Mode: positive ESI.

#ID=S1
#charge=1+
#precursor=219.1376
97.0650 / 28 C6H9O+
107.0494 / 39 C7H7O+
121.0285 / 11 C7H5O2+
121.0649 / 16 C8H9O+
131.0493 / 9
131.0857 / 76 C10H11+
135.0806 / 244 C9H11O+
135.1170 / 10 C10H15+
145.0650 / 38 C10H9O+
145.1012 / 15 C11H13+
147.0805 / 14 C10H11O+
149.0599 / 135 C9H9O2+
149.0962 / 57 C10H13O+
162.1277 / 12
163.0755 / 35 C10H11O2+
163.1483 / 11 C12H19+
173.0962 / 98 C12H13O+
175.1119 / 68 C12H15O+
177.0913 / 14 C11H13O2+
191.1069 / 52 C12H15O2+
201.1275 / 163 C14H17O+
219.1380 / 1000 C14H19O2+ precursor
Assignment: Ion formula C14H19O2+; adduct and structure open. Elutes at 17.6 min.

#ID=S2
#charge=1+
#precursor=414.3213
99.0807 / 72 C6H11O+
103.0754 / 306 C5H11O2+
109.1009 / 93 C8H13+
121.0646 / 649 C8H9O+
123.1169 / 113 C9H15+
133.0857 / 358
140.1431 / 261
147.0809 / 63 C10H11O+
158.0920 / 117
165.0907 / 749 C10H13O2+
177.1118 / 66
209.1167 / 197 C12H17O3+
238.0969 / 48
271.1535 / 1000 C14H23O5+
280.0266 / 49
285.1691 / 65 C15H25O5+
291.2310 / 78
314.2108 / 49
314.2588 / 50
317.1687 / 54
378.3731 / 127
396.3182 / 93
Assignment: Ion formula C23H44NO5+; adduct and structure open. Elutes at 18.2 min.

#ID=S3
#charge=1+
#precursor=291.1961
97.1013 / 46 C7H13+
135.0805 / 110 C9H11O+
149.0598 / 97 C9H9O2+
161.0961 / 38
175.1117 / 84 C12H15O+
179.0703 / 77 C10H11O3+
189.0910 / 223 C12H13O2+
189.1275 / 71 C13H17O+
191.1067 / 98 C12H15O2+
193.0858 / 138 C11H13O3+
201.1274 / 39
203.1067 / 298 C13H15O2+
203.1429 / 59 C14H19O+
207.1016 / 157 C12H15O3+
215.1431 / 59 C15H19O+
217.1223 / 73 C14H17O2+
217.1589 / 43 C15H21O+
221.1171 / 46 C13H17O3+
245.1901 / 413 C17H25O+
255.1745 / 100 C18H23O+
273.1848 / 1000 C18H25O2+
291.1952 / 288 C18H27O3+ precursor
Assignment: Likely formula C18H26O3 ([M+H]+, ion C18H27O3+). Elutes at 15.4 min.

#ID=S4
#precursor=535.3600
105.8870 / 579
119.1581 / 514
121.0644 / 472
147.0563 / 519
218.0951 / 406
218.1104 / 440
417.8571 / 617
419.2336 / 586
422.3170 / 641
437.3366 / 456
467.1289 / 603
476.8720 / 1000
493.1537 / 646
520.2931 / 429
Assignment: Not annotated. Elutes at 18.9 min.

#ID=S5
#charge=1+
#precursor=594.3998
101.0597 / 41 C5H9O2+
103.0390 / 21
119.0703 / 35
135.0803 / 463 C9H11O+
173.0959 / 336 C12H13O+
175.1116 / 64 C12H15O+
175.1325 / 35
191.1062 / 78 C12H15O2+
235.1326 / 62 C14H19O3+
253.1431 / 175 C14H21O4+
305.1534 / 29
309.2059 / 1000 C18H29O4+
Assignment: Likely formula C33H52O8 ([M+NH4]+, ion C33H56NO8+). Likely class: Benzene and substituted derivatives. Elutes at 16.5 min.
Possible structures for C33H52O8 [M+NH4]+ (probability): CCCCOCCOCC(O)COc1ccc(C(C)(C)c2ccc(OCC(O)COCCOCCCC)cc2)cc1 (in silico) (0.21); something else (0.79)

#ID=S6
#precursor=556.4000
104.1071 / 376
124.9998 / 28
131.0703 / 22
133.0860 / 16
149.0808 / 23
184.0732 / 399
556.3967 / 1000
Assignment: No confident match or formula. Elutes at 20.5 min.

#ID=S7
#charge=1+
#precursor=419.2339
109.1012 / 23
251.0462 / 327 C12H12O4P+
292.2015 / 54
307.1088 / 1000 C16H20O4P+
363.1712 / 891 C20H28O4P+
Assignment: Likely formula C24H35O4P ([M+H]+, ion C24H36O4P+). Likely class: Organic phosphoric acids and derivatives. Elutes at 19.4 min.

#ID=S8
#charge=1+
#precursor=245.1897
95.0856 / 45 C7H11+
97.1013 / 85 C7H13+
119.0855 / 41 C9H11+
121.1011 / 48 C9H13+
123.1168 / 142 C9H15+
133.1011 / 74 C10H13+
135.0804 / 205 C9H11O+
147.0802 / 62 C10H11O+
147.1168 / 79 C11H15+
149.0960 / 105 C10H13O+
149.1324 / 42 C11H17+
161.0959 / 122 C11H13O+
161.1323 / 87 C12H17+
163.1480 / 45 C12H19+
175.1116 / 303 C12H15O+
175.1477 / 82 C13H19+
189.0307 / 37
189.1272 / 254 C13H17O+
189.1636 / 59 C14H21+
201.1272 / 66 C14H17O+
203.1428 / 151 C14H19O+
245.1899 / 1000 C17H25O+ precursor
Assignment: Ion formula C17H25O+; adduct and structure open. Elutes at 17.3 min.

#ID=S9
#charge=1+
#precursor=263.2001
95.0856 / 13 C7H11+
97.1012 / 51 C7H13+
107.0492 / 12 C7H7O+
123.0804 / 9 C8H11O+
123.1168 / 55 C9H15+
132.1383 / 17
133.0647 / 17 C9H9O+
135.0804 / 112 C9H11O+
147.0803 / 33 C10H11O+
149.0959 / 91 C10H13O+
151.0753 / 109 C9H11O2+
161.0959 / 53 C11H13O+
163.1115 / 36 C11H15O+
165.0908 / 101 C10H13O2+
175.1115 / 126 C12H15O+
177.1273 / 11 C12H17O+
179.1065 / 61 C11H15O2+
189.1273 / 44 C13H17O+
193.1219 / 16 C12H17O2+
203.1429 / 9 C14H19O+
245.1898 / 38 C17H25O+
263.2004 / 1000 C17H27O2+ precursor
Assignment: Ion formula C17H27O2+; adduct and structure open. Elutes at 20.8 min.

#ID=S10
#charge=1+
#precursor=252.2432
98.0964 / 41 C6H12N+
113.1072 / 27
138.1276 / 80 C9H16N+
140.1432 / 1000 C9H18N+
153.1384 / 462 C9H17N2+
155.1542 / 42 C9H19N2+
180.1743 / 143 C12H22N+
195.1852 / 168 C12H23N2+
Assignment: Likely formula C15H29N3 ([M+H]+, ion C15H30N3+). Elutes at 15.9 min.

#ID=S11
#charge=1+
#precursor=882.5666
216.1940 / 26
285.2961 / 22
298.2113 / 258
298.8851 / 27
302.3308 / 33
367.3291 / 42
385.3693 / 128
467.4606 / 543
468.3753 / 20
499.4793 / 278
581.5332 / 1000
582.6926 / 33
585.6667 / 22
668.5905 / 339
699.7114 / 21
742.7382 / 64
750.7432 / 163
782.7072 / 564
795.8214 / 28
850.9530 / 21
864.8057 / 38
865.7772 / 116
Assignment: Unassigned. Elutes at 17.3 min.

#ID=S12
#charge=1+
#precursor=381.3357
95.0856 / 471 C7H11+
97.1012 / 234 C7H13+
99.0917 / 105
107.0855 / 131 C8H11+
109.1012 / 1000 C8H13+
111.0805 / 233 C7H11O+
111.1168 / 186 C8H15+
121.1011 / 294 C9H13+
123.1168 / 679 C9H15+
135.1167 / 199 C10H15+
137.0960 / 332 C9H13O+
137.1324 / 283 C10H17+
138.1276 / 272
139.1116 / 193 C9H15O+
149.0595 / 101
149.1323 / 210 C11H17+
151.1479 / 406 C11H19+
163.1479 / 230 C12H19+
165.1635 / 101 C12H21+
177.1636 / 124 C13H21+
191.1791 / 206 C14H23+
363.3252 / 376 C24H43O2+
Assignment: Ion formula C24H45O3+; adduct and structure open. Elutes at 21.1 min.

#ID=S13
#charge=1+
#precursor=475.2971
95.0857 / 23
98.9841 / 21
136.9998 / 117 C3H6O4P+
155.0103 / 165
193.0256 / 44
211.0365 / 46
251.0466 / 62 C12H12O4P+
307.1089 / 429 C16H20O4P+
339.2893 / 86
363.1716 / 1000 C20H28O4P+
419.2339 / 85 C24H36O4P+
Assignment: Likely formula C28H43O4P ([M+H]+, ion C28H44O4P+). Likely class: Organic phosphoric acids and derivatives. Elutes at 18.2 min.
Possible structures for C28H43O4P [M+H]+ (probability): bis(2,4-ditert-butylphenyl) hydrogen phosphate, CC(C)(C)c1ccc(OP(=O)(O)Oc2ccc(C(C)(C)C)cc2C(C)(C)C)c(C(C)(C)C)c1 (0.34); something else (0.66)

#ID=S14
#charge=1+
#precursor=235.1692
95.0856 / 39 C7H11+
97.1012 / 9 C7H13+
107.0491 / 10 C7H7O+
109.1012 / 8 C8H13+
123.0441 / 9 C7H7O2+
123.0804 / 10 C8H11O+
133.0648 / 24 C9H9O+
135.0804 / 57 C9H11O+
137.0596 / 12 C8H9O2+
147.0804 / 35 C10H11O+
149.0960 / 37 C10H13O+
151.0753 / 153 C9H11O2+
161.0960 / 34 C11H13O+
163.1116 / 18 C11H15O+
165.0908 / 158 C10H13O2+
175.1116 / 40 C12H15O+
177.1272 / 32 C12H17O+
179.1065 / 143 C11H15O2+
189.1272 / 17 C13H17O+
193.1221 / 18 C12H17O2+
217.1584 / 105 C15H21O+
235.1690 / 1000 C15H23O2+ precursor
Assignment: Likely formula C15H22O2 ([M+H]+, ion C15H23O2+). Likely class: Organooxygen compounds. Elutes at 15.5 min.

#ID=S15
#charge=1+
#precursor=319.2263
95.0856 / 119 C7H11+
109.1011 / 92 C8H13+
111.1168 / 274 C8H15+
121.1011 / 164 C9H13+
135.0803 / 155 C9H11O+
135.1167 / 72 C10H15+
137.1323 / 542 C10H17+
139.1117 / 91 C9H15O+
149.0596 / 223 C9H9O2+
149.0959 / 159 C10H13O+
151.1479 / 194 C11H19+
161.1322 / 65 C12H17+
165.0908 / 736 C10H13O2+
169.1583 / 100 C11H21O+
177.0908 / 87 C11H13O2+
179.0701 / 162 C10H11O3+
179.1427 / 123 C12H19O+
197.1532 / 208 C12H21O2+
243.1737 / 64 C17H23O+
261.1847 / 529 C17H25O2+
301.2155 / 189 C20H29O2+
319.2248 / 1000 C20H31O3+ precursor
Assignment: Ion formula C20H31O3+; adduct and structure open. Elutes at 15.4 min.

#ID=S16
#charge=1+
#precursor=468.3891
97.1012 / 50 C7H13+
99.1168 / 31
104.1070 / 107
111.1168 / 40
113.1324 / 20
117.0909 / 53 C6H13O2+
133.0858 / 1000
151.0960 / 28
169.1946 / 31
177.1118 / 280
195.1224 / 58 C8H19O5+
213.2209 / 22
221.1378 / 23
239.1484 / 53 C10H23O6+
257.2469 / 72 C16H33O2+
283.1747 / 188 C12H27O7+
301.2736 / 27
451.3620 / 80 C24H51O7+
Assignment: Likely formula C24H50O7 ([M+NH4]+, ion C24H54NO7+). Likely class: Organooxygen compounds. Elutes at 19.7 min.
Possible structures for C24H50O7 [M+NH4]+ (probability): Hexaethylene glycol monododecyl ether, CCCCCCCCCCCCOCCOCCOCCOCCOCCOCCO (0.55); something else (0.45)

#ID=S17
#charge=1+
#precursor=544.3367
95.0855 / 28
104.1070 / 33
109.1011 / 25
121.1010 / 25
135.0804 / 73 C9H11O+
135.1170 / 20
146.9816 / 1000 C2H5NaO4P+
227.0830 / 239
265.2524 / 23
339.2891 / 636
361.2705 / 28
485.2630 / 203 C23H43NaO7P+
Assignment: Likely formula C26H52NO7P ([M+Na]+, ion C26H52NNaO7P+). Likely class: Glycerophospholipids. Elutes at 20.1 min.

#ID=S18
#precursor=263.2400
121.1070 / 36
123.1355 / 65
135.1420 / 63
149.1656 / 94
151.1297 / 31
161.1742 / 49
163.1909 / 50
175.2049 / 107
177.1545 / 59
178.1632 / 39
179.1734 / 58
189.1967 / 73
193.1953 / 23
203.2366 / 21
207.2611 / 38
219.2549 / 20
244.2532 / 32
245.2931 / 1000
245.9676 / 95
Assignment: No annotation. Elutes at 17.1 min.

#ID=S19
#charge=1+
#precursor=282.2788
112.0201 / 66
124.1329 / 238
125.0135 / 74
135.1263 / 183
151.1155 / 68
208.2109 / 70
211.2044 / 1000 C14H27O+
220.9915 / 53
248.1474 / 70
266.1985 / 83
266.8123 / 54
Assignment: Ion formula C18H36NO+; adduct and structure open. Elutes at 20.6 min.

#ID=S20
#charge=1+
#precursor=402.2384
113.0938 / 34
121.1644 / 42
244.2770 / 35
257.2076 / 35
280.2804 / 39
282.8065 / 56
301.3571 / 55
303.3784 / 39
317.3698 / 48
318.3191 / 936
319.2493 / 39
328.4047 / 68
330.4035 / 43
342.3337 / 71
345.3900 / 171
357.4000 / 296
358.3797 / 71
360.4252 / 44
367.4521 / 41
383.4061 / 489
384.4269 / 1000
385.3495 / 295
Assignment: Unknown. Elutes at 18.7 min.

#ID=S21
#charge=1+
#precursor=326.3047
95.0855 / 21
242.2107 / 22
284.2943 / 216 C18H38NO+
298.3101 / 934 C19H40NO+
326.3049 / 1000 C20H40NO2+ precursor
Assignment: Ion formula C20H40NO2+; adduct and structure open. Elutes at 21.2 min.

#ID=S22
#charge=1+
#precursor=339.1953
109.1012 / 25
149.0959 / 73 C10H13O+
188.0828 / 23
189.0907 / 199 C12H13O2+
189.1273 / 38
217.1220 / 1000 C14H17O2+
321.1847 / 47 C22H25O2+
321.2780 / 32
339.1945 / 170 C22H27O3+ precursor
Assignment: Ion formula C22H27O3+; adduct and structure open. Elutes at 15.8 min.

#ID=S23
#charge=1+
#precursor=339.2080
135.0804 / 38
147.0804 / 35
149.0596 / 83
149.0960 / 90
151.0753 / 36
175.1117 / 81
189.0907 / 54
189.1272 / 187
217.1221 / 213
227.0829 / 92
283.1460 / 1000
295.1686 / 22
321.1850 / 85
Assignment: Unassigned. Elutes at 17.9 min.

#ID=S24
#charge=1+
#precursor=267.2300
95.0855 / 168 C7H11+
97.1011 / 76 C7H13+
109.1011 / 183 C8H13+
111.1167 / 79 C8H15+
123.1167 / 192 C9H15+
137.0958 / 51 C9H13O+
137.1322 / 227 C10H17+
141.0908 / 204 C8H13O2+
151.1116 / 78 C10H15O+
151.1478 / 143 C11H19+
155.1065 / 62 C9H15O2+
165.1271 / 152 C11H17O+
165.1636 / 108 C12H21+
179.1427 / 139 C12H19O+
183.1375 / 115 C11H19O2+
193.1581 / 66 C13H21O+
210.1846 / 50
221.2258 / 127 C16H29+
231.2102 / 120 C17H27+
249.2207 / 525 C17H29O+
249.2576 / 53
267.2297 / 1000 C17H31O2+ precursor
Assignment: Likely formula C17H30O2 ([M+H]+, ion C17H31O2+). Elutes at 20.7 min.
Possible structures for C17H30O2 [M+H]+ (probability): 4-dodecyl-2-methyl-2H-furan-5-one, CCCCCCCCCCCCC1=CC(C)OC1=O (0.22); Capensifuranone, CCCC(C)CC(C)CC(C)C1OC(=O)C(C)=C1C (0.07); 2-heptyl-4-hexyl-2H-furan-5-one, CCCCCCCC1C=C(CCCCCC)C(=O)O1 (0.06); something else (0.65)

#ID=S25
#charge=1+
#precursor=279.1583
149.1229 / 155
205.1586 / 1000 C14H21O+
206.0145 / 45
262.2296 / 28
Assignment: Ion formula C16H23O4+; adduct and structure open. Elutes at 19.3 min.

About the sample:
Organism: Homo sapiens
Instrument: LTQ Orbitrap Velos
Treatment: icMERS-CoV infection
Method: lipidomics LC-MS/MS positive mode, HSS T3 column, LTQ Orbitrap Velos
Time: 36 h
Material: primary human airway epithelial cells
Title: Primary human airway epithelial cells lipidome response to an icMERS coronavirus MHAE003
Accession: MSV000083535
